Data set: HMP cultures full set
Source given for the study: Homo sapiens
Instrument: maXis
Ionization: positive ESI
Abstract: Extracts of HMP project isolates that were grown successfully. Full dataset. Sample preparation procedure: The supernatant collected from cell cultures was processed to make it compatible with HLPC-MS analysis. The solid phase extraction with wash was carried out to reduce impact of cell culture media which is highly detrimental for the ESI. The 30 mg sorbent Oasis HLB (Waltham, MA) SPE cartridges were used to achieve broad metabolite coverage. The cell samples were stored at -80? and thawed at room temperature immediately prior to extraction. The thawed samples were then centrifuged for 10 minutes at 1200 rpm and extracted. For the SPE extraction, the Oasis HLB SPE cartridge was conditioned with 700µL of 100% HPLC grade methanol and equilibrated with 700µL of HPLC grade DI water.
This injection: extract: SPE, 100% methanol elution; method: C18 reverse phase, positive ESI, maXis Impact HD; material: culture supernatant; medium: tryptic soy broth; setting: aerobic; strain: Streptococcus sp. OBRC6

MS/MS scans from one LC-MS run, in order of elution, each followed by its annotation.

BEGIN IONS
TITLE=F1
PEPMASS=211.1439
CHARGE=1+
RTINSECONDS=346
211.144 100 C11H19N2O2+ precursor
183.153 11
177.089 7
170.105 8
168.124 12
138.126 9 C9H16N+ loss of C2H3NO2
109.077 8 C6H9N2+ loss of C5H10O2
98.060 23 C5H8NO+ loss of C6H11NO
86.094 7
END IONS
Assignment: Likely formula C11H18N2O2 ([M+H]+, ion C11H19N2O2+). Estimated probability 0.91.
Chance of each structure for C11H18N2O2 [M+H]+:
  Cyclo(proline-leucine), CC(C)CC1NC(=O)C2CCCN2C1=O 0.09
  CCCCC1NC(=O)C2CCCN2C1=O 0.04
  not listed 0.87

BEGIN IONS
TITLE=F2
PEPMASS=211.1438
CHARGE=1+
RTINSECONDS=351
211.144 100 C11H19N2O2+ precursor
186.838 8
167.147 9
155.071 10
154.074 21 C7H10N2O2+•
138.127 4 C9H16N+ loss of C2H3NO2
133.074 6
118.916 7
110.012 7
105.067 7 C3H9N2O2+ loss of C8H10
98.059 7 C5H8NO+ loss of C6H11NO
86.095 25 C5H12N+ loss of C6H7NO2
END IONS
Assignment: Likely formula C11H18N2O2 ([M+H]+, ion C11H19N2O2+). Likely class: Carboxylic acids and derivatives. Estimated probability 0.95.
Chance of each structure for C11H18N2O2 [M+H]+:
  Cyclo(proline-leucine), CC(C)CC1NC(=O)C2CCCN2C1=O 0.34
  CCCCC1NC(=O)C2CCCN2C1=O 0.03
  not listed 0.63

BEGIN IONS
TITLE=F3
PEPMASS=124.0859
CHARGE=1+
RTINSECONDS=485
124.086 100 C6H10N3+ precursor
107.060 2 C6H7N2+ loss of NH3
84.063 1
84.052 2
83.059 8 C4H7N2+ loss of C2H3N
79.057 2
END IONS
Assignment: Composition C6H10N3+; not identified further. Estimated probability 0.95.

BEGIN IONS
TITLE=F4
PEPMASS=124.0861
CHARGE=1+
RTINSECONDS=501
124.088 100 C6H10N3+ precursor
107.061 2 C6H7N2+ loss of NH3
106.059 1
96.080 2
84.057 2
84.041 1
83.059 6 C4H7N2+ loss of C2H3N
END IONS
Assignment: Composition C6H10N3+; not identified further. Estimated probability 0.99.
